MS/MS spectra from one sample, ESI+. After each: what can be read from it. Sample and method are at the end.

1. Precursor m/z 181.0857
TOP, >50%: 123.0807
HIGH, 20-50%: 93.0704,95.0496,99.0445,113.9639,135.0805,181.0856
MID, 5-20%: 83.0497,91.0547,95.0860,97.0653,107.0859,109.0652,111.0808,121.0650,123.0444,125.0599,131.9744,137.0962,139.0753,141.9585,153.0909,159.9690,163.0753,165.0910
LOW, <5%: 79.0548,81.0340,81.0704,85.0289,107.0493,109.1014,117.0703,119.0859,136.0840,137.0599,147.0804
Ion formula probably C10H13O3+. Confidence 0.88. Retention time: 84 s.
Peaks:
  181.0856 precursor
  163.0753 C10H11O2+
  153.0909 C9H13O2+
  139.0753 C8H11O2+
  137.0962 C9H13O+
  135.0805 C9H11O+
  125.0599 C7H9O2+
  123.0444 C7H7O2+
  121.0650 C8H9O+
  111.0808 C7H11O+
  109.0652 C7H9O+
  107.0859 C8H11+
  99.0445 C5H7O2+
  97.0653 C6H9O+
  95.0860 C7H11+
  95.0496 C6H7O+
  93.0704 C7H9+
  91.0547 C7H7+
  83.0497 C5H7O+
  79.0548 C6H7+

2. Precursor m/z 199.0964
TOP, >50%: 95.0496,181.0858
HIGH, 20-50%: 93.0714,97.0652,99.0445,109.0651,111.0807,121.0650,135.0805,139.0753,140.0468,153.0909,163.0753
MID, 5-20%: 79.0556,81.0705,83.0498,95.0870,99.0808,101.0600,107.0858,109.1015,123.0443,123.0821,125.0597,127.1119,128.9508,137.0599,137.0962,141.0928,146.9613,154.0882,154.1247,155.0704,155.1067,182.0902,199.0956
Ion C10H15O4+, likely [M+H]+ of C10H14O4; structure open. Confidence 0.94. Retention time: 80 s.
Peaks:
  199.0956 precursor
  181.0858 C10H13O3+
  163.0753 C10H11O2+
  155.1067 C9H15O2+
  155.0704 C8H11O3+
  153.0909 C9H13O2+
  140.0468 C7H8O3+•
  139.0753 C8H11O2+
  137.0962 C9H13O+
  137.0599 C8H9O2+
  135.0805 C9H11O+
  127.1119 C8H15O+
  125.0597 C7H9O2+
  123.0443 C7H7O2+
  121.0650 C8H9O+
  111.0807 C7H11O+
  109.1015 C8H13+
  109.0651 C7H9O+
  107.0858 C8H11+
  101.0600 C5H9O2+
  99.0808 C6H11O+
  99.0445 C5H7O2+
  97.0652 C6H9O+
  95.0496 C6H7O+
  83.0498 C5H7O+
  81.0705 C6H9+

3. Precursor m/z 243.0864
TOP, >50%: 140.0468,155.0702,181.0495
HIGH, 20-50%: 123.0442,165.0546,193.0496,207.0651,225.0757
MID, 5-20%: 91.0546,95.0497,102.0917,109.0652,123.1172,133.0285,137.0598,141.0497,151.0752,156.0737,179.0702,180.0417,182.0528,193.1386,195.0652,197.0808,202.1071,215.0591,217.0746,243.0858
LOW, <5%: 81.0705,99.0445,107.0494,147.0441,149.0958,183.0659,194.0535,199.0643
Ion C11H15O6+, likely [M+H]+ of C11H14O6; structure open. Confidence 0.98. Retention time: 79 s.
Candidates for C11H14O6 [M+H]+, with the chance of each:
  0.48 2,3-dihydroxy-1-(4-hydroxy-3,5-dimethoxyphenyl)propan-1-one, COc1cc(C(=O)C(O)CO)cc(OC)c1O
  0.04 methyl 2-hydroxy-2-(4-hydroxy-3,5-dimethoxyphenyl)acetate, COC(=O)C(O)c1cc(OC)c(O)c(OC)c1
  0.48 none of these
Peaks:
  243.0858 precursor
  225.0757 C11H13O5+
  207.0651 C11H11O4+
  197.0808 C10H13O4+
  195.0652 C10H11O4+
  193.0496 C10H9O4+
  183.0659 C9H11O4+
  181.0495 C9H9O4+
  180.0417 C9H8O4+•
  179.0702 C10H11O3+
  165.0546 C9H9O3+
  155.0702 C8H11O3+
  151.0752 C9H11O2+
  147.0441 C9H7O2+
  140.0468 C7H8O3+•
  137.0598 C8H9O2+
  133.0285 C8H5O2+
  123.0442 C7H7O2+
  109.0652 C7H9O+
  107.0494 C7H7O+
  95.0497 C6H7O+
  91.0546 C7H7+
  81.0705 C6H9+

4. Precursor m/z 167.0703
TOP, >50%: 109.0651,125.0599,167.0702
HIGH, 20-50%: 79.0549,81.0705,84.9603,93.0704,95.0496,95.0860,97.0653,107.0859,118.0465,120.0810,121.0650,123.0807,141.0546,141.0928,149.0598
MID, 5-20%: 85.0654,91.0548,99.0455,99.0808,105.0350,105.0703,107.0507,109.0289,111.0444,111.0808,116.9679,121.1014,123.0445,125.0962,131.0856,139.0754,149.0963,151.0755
Formula only (level 4): ion C9H11O3+; adduct uncertain. Retention time: 58 s.
Peaks:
  167.0702 precursor
  149.0598 C9H9O2+
  141.0546 C7H9O3+
  139.0754 C8H11O2+
  125.0599 C7H9O2+
  123.0445 C7H7O2+
  121.0650 C8H9O+
  111.0808 C7H11O+
  111.0444 C6H7O2+
  109.0651 C7H9O+
  109.0289 C6H5O2+
  105.0703 C8H9+
  97.0653 C6H9O+
  95.0860 C7H11+
  95.0496 C6H7O+
  93.0704 C7H9+
  91.0548 C7H7+
  85.0654 C5H9O+
  81.0705 C6H9+
  79.0549 C6H7+

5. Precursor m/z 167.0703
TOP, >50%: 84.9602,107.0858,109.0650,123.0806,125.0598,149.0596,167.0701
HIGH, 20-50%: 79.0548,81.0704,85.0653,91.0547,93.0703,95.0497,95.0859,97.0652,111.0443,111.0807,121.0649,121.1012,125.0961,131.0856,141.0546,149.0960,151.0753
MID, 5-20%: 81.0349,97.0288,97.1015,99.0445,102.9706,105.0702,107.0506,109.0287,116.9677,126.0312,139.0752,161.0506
Composition C9H11O3+; not identified further. Confidence 1.00. Retention time: 65 s.
Peaks:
  167.0701 precursor
  149.0596 C9H9O2+
  141.0546 C7H9O3+
  139.0752 C8H11O2+
  125.0598 C7H9O2+
  121.0649 C8H9O+
  111.0807 C7H11O+
  111.0443 C6H7O2+
  109.0650 C7H9O+
  109.0287 C6H5O2+
  105.0702 C8H9+
  99.0445 C5H7O2+
  97.0652 C6H9O+
  97.0288 C5H5O2+
  95.0859 C7H11+
  95.0497 C6H7O+
  93.0703 C7H9+
  91.0547 C7H7+
  85.0653 C5H9O+
  81.0704 C6H9+
  79.0548 C6H7+

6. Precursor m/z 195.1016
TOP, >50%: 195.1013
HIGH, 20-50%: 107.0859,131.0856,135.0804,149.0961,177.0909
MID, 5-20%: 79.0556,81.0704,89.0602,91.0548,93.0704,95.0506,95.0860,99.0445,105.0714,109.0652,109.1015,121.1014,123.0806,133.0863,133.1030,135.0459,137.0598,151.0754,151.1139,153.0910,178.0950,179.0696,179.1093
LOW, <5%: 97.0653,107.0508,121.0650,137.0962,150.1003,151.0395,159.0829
Composition C11H15O3+; not identified further. Confidence 1.00. Retention time: 87 s.
Peaks:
  195.1013 precursor
  179.0696 C10H11O3+
  177.0909 C11H13O2+
  153.0910 C9H13O2+
  151.0754 C9H11O2+
  151.0395 C8H7O3+
  149.0961 C10H13O+
  137.0962 C9H13O+
  137.0598 C8H9O2+
  135.0804 C9H11O+
  131.0856 C10H11+
  121.1014 C9H13+
  121.0650 C8H9O+
  109.1015 C8H13+
  109.0652 C7H9O+
  107.0859 C8H11+
  99.0445 C5H7O2+
  97.0653 C6H9O+
  95.0860 C7H11+
  93.0704 C7H9+
  91.0548 C7H7+
  81.0704 C6H9+

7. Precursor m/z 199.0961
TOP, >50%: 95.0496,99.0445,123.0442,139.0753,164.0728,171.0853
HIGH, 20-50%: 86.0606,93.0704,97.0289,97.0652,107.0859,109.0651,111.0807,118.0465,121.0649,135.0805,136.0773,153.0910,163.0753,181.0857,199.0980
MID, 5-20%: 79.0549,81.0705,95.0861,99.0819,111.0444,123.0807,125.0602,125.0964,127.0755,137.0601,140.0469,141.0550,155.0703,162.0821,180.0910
Composition C10H15O4+; not identified further. Confidence 1.00. Retention time: 56 s.
Peaks:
  199.0980 precursor
  181.0857 C10H13O3+
  163.0753 C10H11O2+
  155.0703 C8H11O3+
  153.0910 C9H13O2+
  141.0550 C7H9O3+
  140.0469 C7H8O3+•
  139.0753 C8H11O2+
  137.0601 C8H9O2+
  135.0805 C9H11O+
  127.0755 C7H11O2+
  125.0964 C8H13O+
  125.0602 C7H9O2+
  123.0442 C7H7O2+
  121.0649 C8H9O+
  111.0807 C7H11O+
  111.0444 C6H7O2+
  109.0651 C7H9O+
  107.0859 C8H11+
  99.0445 C5H7O2+
  97.0652 C6H9O+
  97.0289 C5H5O2+
  95.0861 C7H11+
  95.0496 C6H7O+
  93.0704 C7H9+
  81.0705 C6H9+
  79.0549 C6H7+

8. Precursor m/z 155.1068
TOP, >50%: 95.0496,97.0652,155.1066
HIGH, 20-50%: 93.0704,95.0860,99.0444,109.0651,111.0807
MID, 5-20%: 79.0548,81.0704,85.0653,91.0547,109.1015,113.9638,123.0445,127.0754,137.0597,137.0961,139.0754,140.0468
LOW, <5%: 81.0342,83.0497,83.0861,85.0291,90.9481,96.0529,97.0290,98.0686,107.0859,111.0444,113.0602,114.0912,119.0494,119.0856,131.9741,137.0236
Composition C9H15O2+; not identified further. Confidence 1.00. Retention time: 80 s.
Peaks:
  155.1066 precursor
  139.0754 C8H11O2+
  137.0961 C9H13O+
  127.0754 C7H11O2+
  111.0807 C7H11O+
  111.0444 C6H7O2+
  109.1015 C8H13+
  109.0651 C7H9O+
  99.0444 C5H7O2+
  97.0652 C6H9O+
  95.0860 C7H11+
  95.0496 C6H7O+
  93.0704 C7H9+
  91.0547 C7H7+
  85.0653 C5H9O+
  81.0704 C6H9+
  79.0548 C6H7+

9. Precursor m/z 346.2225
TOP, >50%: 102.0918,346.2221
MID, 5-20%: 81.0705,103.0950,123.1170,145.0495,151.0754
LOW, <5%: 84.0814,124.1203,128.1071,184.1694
Ion C17H32NO6+, likely [M+H]+ of C17H31NO6; structure open. Confidence 0.98. Retention time: 69 s.
Candidates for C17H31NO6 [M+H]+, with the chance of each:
  0.16 CC1(C)CC(OC(=O)CCC(=O)OCCO)CC(C)(C)N1CCO (in silico)
  0.05 CC1(C)CC(OCCOC(=O)CCC(=O)O)CC(C)(C)N1CCO (in silico)
  0.79 none of these
Peaks:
  346.2221 precursor
  151.0754 C9H11O2+
  145.0495 C6H9O4+
  123.1170 C9H15+
  102.0918 C5H12NO+
  81.0705 C6H9+

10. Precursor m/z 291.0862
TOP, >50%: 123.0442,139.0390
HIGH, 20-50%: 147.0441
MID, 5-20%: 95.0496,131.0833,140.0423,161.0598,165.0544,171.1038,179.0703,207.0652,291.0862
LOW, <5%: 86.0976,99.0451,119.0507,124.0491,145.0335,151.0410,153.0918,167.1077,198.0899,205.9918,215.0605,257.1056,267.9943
Level 2: epicatechin | C15H14O6 | [M+H]+ | Oc1cc(O)c2c(c1)OC(c1ccc(O)c(O)c1)C(O)C2 Alternative with the same formula: 3`,4,4`,5,7-Pentahydroxyflavan (Oc1cc(O)c2c(c1)OC(c1ccc(O)c(O)c1)CC2O). Retention time: 54 s.
Peaks:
  291.0862 precursor
  207.0652 C11H11O4+
  179.0703 C10H11O3+
  165.0544 C9H9O3+
  161.0598 C10H9O2+
  147.0441 C9H7O2+
  139.0390 C7H7O3+
  123.0442 C7H7O2+
  95.0496 C6H7O+

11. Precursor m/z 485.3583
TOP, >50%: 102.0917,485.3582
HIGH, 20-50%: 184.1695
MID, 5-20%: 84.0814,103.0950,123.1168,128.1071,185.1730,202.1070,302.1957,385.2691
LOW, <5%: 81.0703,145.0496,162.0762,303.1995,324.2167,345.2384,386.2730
Ion C26H49N2O6+, likely [M+H]+ of C26H48N2O6; structure open. Confidence 0.97. Retention time: 68 s.
Candidates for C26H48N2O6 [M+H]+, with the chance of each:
  0.49 CC1(C)CC(OC(=O)CCC(=O)OC2CC(C)(C)N(CCO)C(C)(C)C2)CC(C)(C)N1CCO
  0.05 CCON1C(C)(C)CC(OC(=O)CCC(=O)OC2CC(C)(C)N(OCC)C(C)(C)C2)CC1(C)C
  0.46 none of these
Peaks:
  485.3582 precursor
  385.2691 C20H37N2O5+
  302.1957 C15H28NO5+
  202.1070 C9H16NO4+
  184.1695 C11H22NO+
  128.1071 C7H14NO+
  123.1168 C9H15+
  102.0917 C5H12NO+
  84.0814 C5H10N+

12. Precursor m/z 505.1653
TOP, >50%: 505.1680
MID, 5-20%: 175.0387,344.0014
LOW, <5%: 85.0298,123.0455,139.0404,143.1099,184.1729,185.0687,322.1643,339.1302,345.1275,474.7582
No annotation. Retention time: 63 s.

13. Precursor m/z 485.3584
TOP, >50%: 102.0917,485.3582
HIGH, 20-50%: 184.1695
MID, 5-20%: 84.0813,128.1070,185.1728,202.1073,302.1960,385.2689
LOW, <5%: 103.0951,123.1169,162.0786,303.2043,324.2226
Ion C26H49N2O6+, likely [M+H]+ of C26H48N2O6; structure open. Confidence 0.97. Retention time: 74 s.
Candidates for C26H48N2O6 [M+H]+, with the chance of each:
  0.49 CC1(C)CC(OC(=O)CCC(=O)OC2CC(C)(C)N(CCO)C(C)(C)C2)CC(C)(C)N1CCO
  0.05 CCON1C(C)(C)CC(OC(=O)CCC(=O)OC2CC(C)(C)N(OCC)C(C)(C)C2)CC1(C)C
  0.46 none of these
Peaks:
  485.3582 precursor
  385.2689 C20H37N2O5+
  302.1960 C15H28NO5+
  202.1073 C9H16NO4+
  184.1695 C11H22NO+
  128.1070 C7H14NO+
  123.1169 C9H15+
  102.0917 C5H12NO+
  84.0813 C5H10N+

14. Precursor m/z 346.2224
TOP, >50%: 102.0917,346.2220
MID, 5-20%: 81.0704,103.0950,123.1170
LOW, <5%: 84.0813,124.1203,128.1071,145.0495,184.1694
Composition C17H32NO6+; not identified further. Confidence 0.99. Retention time: 75 s.
Peaks:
  346.2220 precursor
  145.0495 C6H9O4+
  128.1071 C7H14NO+
  123.1170 C9H15+
  102.0917 C5H12NO+
  81.0704 C6H9+

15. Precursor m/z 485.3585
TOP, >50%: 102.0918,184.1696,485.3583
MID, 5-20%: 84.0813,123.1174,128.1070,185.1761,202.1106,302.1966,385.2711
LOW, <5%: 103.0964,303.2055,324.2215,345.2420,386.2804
Ion C26H49N2O6+, likely [M+H]+ of C26H48N2O6; structure open. Confidence 0.97. Retention time: 57 s.
Candidates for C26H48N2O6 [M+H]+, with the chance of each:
  0.49 CC1(C)CC(OC(=O)CCC(=O)OC2CC(C)(C)N(CCO)C(C)(C)C2)CC(C)(C)N1CCO
  0.05 CCON1C(C)(C)CC(OC(=O)CCC(=O)OC2CC(C)(C)N(OCC)C(C)(C)C2)CC1(C)C
  0.46 none of these
Peaks:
  485.3583 precursor
  385.2711 C20H37N2O5+
  302.1966 C15H28NO5+
  202.1106 C12H14N2O+•
  184.1696 C11H22NO+
  128.1070 C7H14NO+
  123.1174 C9H15+
  102.0918 C5H12NO+
  84.0813 C5H10N+

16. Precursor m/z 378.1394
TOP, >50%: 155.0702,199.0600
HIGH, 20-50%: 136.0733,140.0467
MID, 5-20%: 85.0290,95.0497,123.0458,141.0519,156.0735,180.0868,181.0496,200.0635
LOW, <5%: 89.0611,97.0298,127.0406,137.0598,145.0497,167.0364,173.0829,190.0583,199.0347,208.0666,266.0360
Glucosyringic acid, COc1cc(C(=O)O)cc(OC)c1OC1OC(CO)C(O)C(O)C1O or a close isomer (C15H20O10, [M+NH4]+). Confidence 0.93. Retention time: 66 s.
Candidates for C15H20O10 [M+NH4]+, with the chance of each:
  0.40 Glucosyringic acid, COc1cc(C(=O)O)cc(OC)c1OC1OC(CO)C(O)C(O)C1O
  0.12 Benzoic acid + 1O, 2MeO, O-Hex, COc1cc(C(=O)OC2OC(CO)C(O)C(O)C2O)cc(OC)c1O
  0.48 none of these
Peaks:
  199.0600 C9H11O5+
  181.0496 C9H9O4+
  180.0868 C6H14NO5+
  155.0702 C8H11O3+
  140.0467 C7H8O3+•
  95.0497 C6H7O+
  85.0290 C4H5O2+

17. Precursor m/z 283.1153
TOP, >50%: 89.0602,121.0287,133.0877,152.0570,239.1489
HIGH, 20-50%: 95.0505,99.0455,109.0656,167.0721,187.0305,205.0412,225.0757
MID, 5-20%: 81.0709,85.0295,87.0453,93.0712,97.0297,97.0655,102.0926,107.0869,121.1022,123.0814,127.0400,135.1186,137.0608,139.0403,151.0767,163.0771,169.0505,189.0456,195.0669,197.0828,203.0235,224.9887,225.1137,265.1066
Unassigned. Retention time: 53 s.

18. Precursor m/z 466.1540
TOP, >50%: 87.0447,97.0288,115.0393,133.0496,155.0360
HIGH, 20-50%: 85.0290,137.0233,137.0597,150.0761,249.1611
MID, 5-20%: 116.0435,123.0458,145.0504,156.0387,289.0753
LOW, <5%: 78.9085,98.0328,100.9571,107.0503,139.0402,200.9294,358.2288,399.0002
Composition C18H28NO13+; not identified further. Confidence 1.00. Retention time: 55 s.
Peaks:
  150.0761 C5H12NO4+
  145.0504 C6H9O4+
  137.0597 C8H9O2+
  137.0233 C7H5O3+
  133.0496 C5H9O4+
  115.0393 C5H7O3+
  97.0288 C5H5O2+
  87.0447 C4H7O2+
  85.0290 C4H5O2+

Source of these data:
Source given for the study: environmental samples
MS platform: Q-Exactive
Preparation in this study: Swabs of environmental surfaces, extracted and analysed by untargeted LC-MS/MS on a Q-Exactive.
Material: environmental swab
Setting: human habitat
Study: MS Human Habitat Group 2
